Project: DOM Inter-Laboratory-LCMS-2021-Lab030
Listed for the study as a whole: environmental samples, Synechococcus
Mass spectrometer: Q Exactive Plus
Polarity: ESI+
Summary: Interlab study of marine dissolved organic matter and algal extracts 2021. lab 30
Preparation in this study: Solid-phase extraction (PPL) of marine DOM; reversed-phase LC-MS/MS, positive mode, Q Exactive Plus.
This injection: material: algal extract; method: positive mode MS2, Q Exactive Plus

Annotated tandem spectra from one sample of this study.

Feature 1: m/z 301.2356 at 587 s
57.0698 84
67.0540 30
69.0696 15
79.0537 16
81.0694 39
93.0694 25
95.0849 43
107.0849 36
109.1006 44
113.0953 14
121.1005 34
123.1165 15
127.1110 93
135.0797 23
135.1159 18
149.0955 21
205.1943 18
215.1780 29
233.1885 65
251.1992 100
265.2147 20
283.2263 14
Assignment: Ion C17H33O4+, likely [M+H]+ of C17H32O4; structure open.
Peak assignments: 265.2147 = C17H29O2+ loss of 2 H2O; 251.1992 = C16H27O2+ loss of CH6O2; 233.1885 = C16H25O+ loss of CH8O3; 215.1780 = C16H23+ loss of CH10O4; 205.1943 = C15H25+ loss of C2H8O4; 149.0955 = C10H13O+; 135.1159 = C10H15+; 135.0797 = C9H11O+; 127.1110 = C8H15O+; 123.1165 = C9H15+; 121.1005 = C9H13+; 113.0953 = C7H13O+; 109.1006 = C8H13+; 107.0849 = C8H11+; 95.0849 = C7H11+; 93.0694 = C7H9+; 81.0694 = C6H9+; 79.0537 = C6H7+; 69.0696 = C5H9+; 67.0540 = C5H7+; 57.0698 = C4H9+

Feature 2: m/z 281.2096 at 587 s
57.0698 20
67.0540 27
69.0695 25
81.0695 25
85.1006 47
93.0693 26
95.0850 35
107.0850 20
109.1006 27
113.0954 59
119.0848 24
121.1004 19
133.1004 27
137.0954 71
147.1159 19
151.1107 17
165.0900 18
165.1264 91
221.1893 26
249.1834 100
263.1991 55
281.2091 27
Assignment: Ion formula C17H29O3+; adduct and structure open.
Peak assignments: 281.2091 = precursor; 263.1991 = C17H27O2+ loss of H2O; 249.1834 = C16H25O2+ loss of CH4O; 221.1893 = C15H25O+ loss of C2H4O2; 165.1264 = C11H17O+; 165.0900 = C10H13O2+; 151.1107 = C10H15O+; 147.1159 = C11H15+; 137.0954 = C9H13O+; 133.1004 = C10H13+; 121.1004 = C9H13+; 119.0848 = C9H11+; 113.0954 = C7H13O+; 109.1006 = C8H13+; 107.0850 = C8H11+; 95.0850 = C7H11+; 93.0693 = C7H9+; 85.1006 = C6H13+; 81.0695 = C6H9+; 69.0695 = C5H9+; 67.0540 = C5H7+; 57.0698 = C4H9+

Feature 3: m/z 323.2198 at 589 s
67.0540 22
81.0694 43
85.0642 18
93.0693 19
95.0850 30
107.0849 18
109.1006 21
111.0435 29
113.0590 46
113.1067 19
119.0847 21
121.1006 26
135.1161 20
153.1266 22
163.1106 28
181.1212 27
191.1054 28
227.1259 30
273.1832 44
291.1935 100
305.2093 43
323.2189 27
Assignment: Ion formula C19H31O4+; adduct and structure open.
Peak assignments: 323.2189 = precursor; 305.2093 = C19H29O3+ loss of H2O; 291.1935 = C18H27O3+ loss of CH4O; 273.1832 = C18H25O2+ loss of CH6O2; 227.1259 = C12H19O4+ loss of C7H12; 191.1054 = C12H15O2+; 181.1212 = C11H17O2+; 163.1106 = C11H15O+; 153.1266 = C10H17O+; 135.1161 = C10H15+; 121.1006 = C9H13+; 119.0847 = C9H11+; 113.0590 = C6H9O2+; 111.0435 = C6H7O2+; 109.1006 = C8H13+; 107.0849 = C8H11+; 95.0850 = C7H11+; 93.0693 = C7H9+; 85.0642 = C5H9O+; 81.0694 = C6H9+; 67.0540 = C5H7+

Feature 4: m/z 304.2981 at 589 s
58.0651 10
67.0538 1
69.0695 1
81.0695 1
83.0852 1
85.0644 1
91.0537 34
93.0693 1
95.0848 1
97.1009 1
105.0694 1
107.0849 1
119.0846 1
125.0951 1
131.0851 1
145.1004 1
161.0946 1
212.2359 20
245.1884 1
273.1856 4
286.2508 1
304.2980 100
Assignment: [M]+ of C21H38N: Benzododecinium, CCCCCCCCCCCC[N+](C)(C)Cc1ccccc1, or an isomer much like it. Likely class: Benzene and substituted derivatives.
Peak assignments: 304.2980 = precursor; 212.2359 = C14H30N+ loss of C7H8; 91.0537 = C7H7+; 58.0651 = C3H8N+
Possible structures for C21H38N [M]+ (probability): Benzododecinium, CCCCCCCCCCCC[N+](C)(C)Cc1ccccc1, p=0.94; other, p=0.06

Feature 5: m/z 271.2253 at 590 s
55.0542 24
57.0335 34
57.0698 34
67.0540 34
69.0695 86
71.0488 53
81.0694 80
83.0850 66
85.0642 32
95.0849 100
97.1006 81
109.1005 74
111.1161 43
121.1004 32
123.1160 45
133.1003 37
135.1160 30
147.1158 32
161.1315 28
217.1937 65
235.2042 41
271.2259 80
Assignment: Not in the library, but it fragments like FA 18:2;O offset by -26.0157 = -C2H2. That gives C16H30O3 ([M+H]+). Likely change: C2H2 fewer. The link is tentative.
Peak assignments: 271.2259 = precursor; 235.2042 = C16H27O+ loss of 2 H2O; 217.1937 = C16H25+ loss of 3 H2O; 147.1158 = C11H15+; 135.1160 = C10H15+; 133.1003 = C10H13+; 123.1160 = C9H15+; 121.1004 = C9H13+; 111.1161 = C8H15+; 109.1005 = C8H13+; 97.1006 = C7H13+; 95.0849 = C7H11+; 85.0642 = C5H9O+; 83.0850 = C6H11+; 81.0694 = C6H9+; 71.0488 = C4H7O+; 69.0695 = C5H9+; 67.0540 = C5H7+; 57.0698 = C4H9+; 57.0335 = C3H5O+; 55.0542 = C4H7+

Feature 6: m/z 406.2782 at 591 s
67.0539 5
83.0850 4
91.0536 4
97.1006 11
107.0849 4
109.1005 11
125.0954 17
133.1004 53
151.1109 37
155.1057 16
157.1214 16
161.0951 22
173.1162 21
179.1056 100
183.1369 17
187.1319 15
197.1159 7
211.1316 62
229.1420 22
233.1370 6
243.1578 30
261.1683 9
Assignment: Ion C20H40NO7+, likely [M+NH4]+ of C20H36O7; structure open. Likely class: Fatty Acyls.
Peak assignments: 261.1683 = C13H25O5+; 243.1578 = C13H23O4+; 233.1370 = C11H21O5+; 229.1420 = C12H21O4+; 211.1316 = C12H19O3+; 197.1159 = C11H17O3+; 187.1319 = C10H19O3+; 183.1369 = C11H19O2+; 179.1056 = C11H15O2+; 173.1162 = C9H17O3+; 161.0951 = C11H13O+; 157.1214 = C9H17O2+; 155.1057 = C9H15O2+; 151.1109 = C10H15O+; 133.1004 = C10H13+; 125.0954 = C8H13O+; 109.1005 = C8H13+; 107.0849 = C8H11+; 97.1006 = C7H13+; 91.0536 = C7H7+; 83.0850 = C6H11+; 67.0539 = C5H7+

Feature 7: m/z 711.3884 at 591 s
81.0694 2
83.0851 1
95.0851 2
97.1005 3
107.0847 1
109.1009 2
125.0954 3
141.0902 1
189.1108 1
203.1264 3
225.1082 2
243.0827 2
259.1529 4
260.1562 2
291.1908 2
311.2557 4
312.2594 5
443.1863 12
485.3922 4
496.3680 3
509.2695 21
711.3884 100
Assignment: Ion C35H60NaO13+, likely [M+Na]+ of C35H60O13; structure open.
Peak assignments: 711.3884 = precursor; 509.2695 = C25H42NaO9+; 485.3922 = C30H54NaO3+; 443.1863 = C19H32NaO10+; 311.2557 = C19H35O3+; 291.1908 = C16H28NaO3+; 259.1529 = C13H23O5+; 243.0827 = C9H16NaO6+; 225.1082 = C10H18NaO4+; 203.1264 = C10H19O4+; 189.1108 = C9H17O4+; 141.0902 = C8H13O2+; 125.0954 = C8H13O+; 109.1009 = C8H13+; 107.0847 = C8H11+; 97.1005 = C7H13+; 95.0851 = C7H11+; 83.0851 = C6H11+; 81.0694 = C6H9+

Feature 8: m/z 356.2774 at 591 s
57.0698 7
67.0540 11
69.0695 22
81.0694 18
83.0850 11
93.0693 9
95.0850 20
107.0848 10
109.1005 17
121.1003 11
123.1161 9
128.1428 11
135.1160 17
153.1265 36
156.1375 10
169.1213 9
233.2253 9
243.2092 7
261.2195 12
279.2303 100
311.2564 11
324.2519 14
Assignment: Ion formula C20H38NO4+; adduct and structure open.
Peak assignments: 324.2519 = C19H34NO3+ loss of CH4O; 311.2564 = C19H35O3+ loss of CH3NO; 279.2303 = C18H31O2+ loss of C2H7NO2; 261.2195 = C18H29O+ loss of C2H9NO3; 243.2092 = C18H27+; 233.2253 = C17H29+; 169.1213 = C10H17O2+; 156.1375 = C9H18NO+; 153.1265 = C10H17O+; 135.1160 = C10H15+; 123.1161 = C9H15+; 121.1003 = C9H13+; 109.1005 = C8H13+; 107.0848 = C8H11+; 95.0850 = C7H11+; 93.0693 = C7H9+; 83.0850 = C6H11+; 81.0694 = C6H9+; 69.0695 = C5H9+; 67.0540 = C5H7+; 57.0698 = C4H9+
